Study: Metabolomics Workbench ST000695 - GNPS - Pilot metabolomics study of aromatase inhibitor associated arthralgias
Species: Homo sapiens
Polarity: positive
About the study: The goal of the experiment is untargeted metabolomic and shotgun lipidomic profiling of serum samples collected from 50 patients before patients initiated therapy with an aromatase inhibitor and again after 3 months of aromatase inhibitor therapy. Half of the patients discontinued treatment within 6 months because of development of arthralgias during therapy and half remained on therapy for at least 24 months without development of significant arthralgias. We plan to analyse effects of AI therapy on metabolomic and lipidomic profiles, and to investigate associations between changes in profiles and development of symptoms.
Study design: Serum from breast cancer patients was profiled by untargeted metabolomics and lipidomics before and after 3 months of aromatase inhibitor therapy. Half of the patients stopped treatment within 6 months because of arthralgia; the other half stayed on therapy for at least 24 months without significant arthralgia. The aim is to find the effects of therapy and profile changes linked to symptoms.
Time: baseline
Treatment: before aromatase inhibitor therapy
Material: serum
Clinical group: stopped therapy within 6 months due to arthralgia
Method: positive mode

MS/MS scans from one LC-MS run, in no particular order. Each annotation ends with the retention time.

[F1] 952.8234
+++ (30-100%): m/z 952.8278 [precursor]
++ (5-30%): m/z 605.5440 631.5633 651.5321 [C43H71O4+] 653.5427 [C42H71NO4+•] 935.8024 [C61H107O6+ (loss of NH3)]
+ (0-5%): m/z 287.2365 [C20H31O+] 313.2515 [C22H33O+] 339.2885 [C21H39O3+] 341.2999 577.5148 603.5302 625.5147 627.5336 [C41H71O4+] 629.5458 655.5610 679.5640 [C45H75O4+] 758.5685 917.7894
Assignment: Formula only (level 4): ion C61H110NO6+; adduct uncertain. It comes off at 10.7 min.

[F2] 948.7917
+++ (30-100%): m/z 948.7957 [precursor]
++ (5-30%): m/z 601.5169 [C39H69O4+] 603.5325 [C39H71O4+] 627.5301 649.5154 651.5295 931.7671
+ (0-5%): m/z 311.2360 313.2541 [C22H33O+] 337.2744 339.2889 [C21H39O3+] 575.4984 599.5020 [C39H67O4+] 625.5187 [C41H69O4+] 629.5446 653.5475 675.5295 913.7611
Assignment: Precursor ion composition C61H106NO6+; no structure assigned. It comes off at 10.3 min.

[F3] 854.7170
+++ (30-100%): m/z 854.7144
++ (5-30%): m/z 557.4540 559.4675 597.4797 [C38H63NO4+•] 599.4980 837.6848
+ (0-5%): m/z 184.0737 [C9H12O4+•] 261.2203 [C18H29O+] 299.2542 337.2761 [C21H37O3+] 533.4703 [C38H61O+] 535.4630 545.4465 555.4366 561.4848 569.4558 [C37H61O4+] 573.4837 583.4681 595.4718 [C39H63O4+] 625.5182 [C41H69O4+] 796.6163 836.7709
Assignment: Formula only (level 4): ion C54H96NO6+; adduct uncertain. It comes off at 9.8 min.

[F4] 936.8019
+++ (30-100%): m/z 936.7966 [precursor]
++ (5-30%): m/z 589.5181 [C38H69O4+] 591.5336 [C38H71O4+] 649.5126 854.7211 [C54H96NO6+ (loss of C6H10)] 919.7686
+ (0-5%): m/z 575.5112 577.5121 601.5043 603.5342 [C39H71O4+] 613.5067 615.5271 [C39H69NO4+•] 615.5469 617.5434 623.5042 [C41H67O4+] 632.6268 [C46H80+•] 637.5188 [C42H69O4+] 639.5256 [C41H69NO4+•] 651.5333 [C43H71O4+] 901.7750 918.8589 929.7549
Assignment: The ion is C60H106NO6+. Class: Glycerolipids. It comes off at 10.4 min.

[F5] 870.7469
+++ (30-100%): m/z 549.4852 573.4843 575.5002 597.4839 853.7224 870.7463 [precursor]
++ (5-30%): m/z 551.4992 571.4690 577.5150 599.4990 601.5148
+ (0-5%): m/z 261.2208 [C18H29O+] 269.2260 [C20H29+] 287.2358 [C20H31O+] 311.2566 313.2730 [C19H37O3+] 337.2719 523.4614 547.4683 603.5312 625.5158 835.7103
Assignment: Precursor ion composition C55H100NO6+; no structure assigned. It comes off at 10.2 min.

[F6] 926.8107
+++ (30-100%): m/z 605.5474 926.8094 [precursor]
++ (5-30%): m/z 287.2364 [C20H31O+] 577.5157 603.5320 625.5162 627.5317 653.5467 909.7845
+ (0-5%): m/z 203.1793 [C15H23+] 269.2262 [C20H29+] 339.2893 [C21H39O3+] 341.3048 [C21H41O3+] 629.5466 891.7730
Assignment: The ion is best explained as C59H108NO6+. It comes off at 10.6 min.

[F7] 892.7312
+++ (30-100%): m/z 597.4844 892.7326 [precursor]
++ (5-30%): m/z 595.4679 599.4991 875.7063
+ (0-5%): m/z 261.2213 [C18H29O+] 337.2725 571.4634 577.5180 [C37H69O4+] 593.5103 619.5270 857.6942
Assignment: The ion is best explained as C57H98NO6+. It comes off at 9.7 min.

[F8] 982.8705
+++ (30-100%): m/z 982.8743 [precursor]
++ (5-30%): m/z 601.5181 [C39H69O4+] 661.6116 [C43H81O4+] 685.6120 [C45H81O4+] 788.6179 965.8267
+ (0-5%): m/z 184.0732 341.3158 395.3356 397.3712 573.5108 [C34H69O6+] 599.5075 [C39H67O4+] 625.5103 [C40H67NO4+•] 635.5944 659.6044 683.5845 [C44H77NO4+•] 683.6161 [C42H83O6+] 709.6087 788.6655 900.6693 900.8006 965.8496 [C63H113O6+ (loss of NH3)]
Assignment: Precursor ion composition C63H116NO6+; no structure assigned. It comes off at 11.2 min.
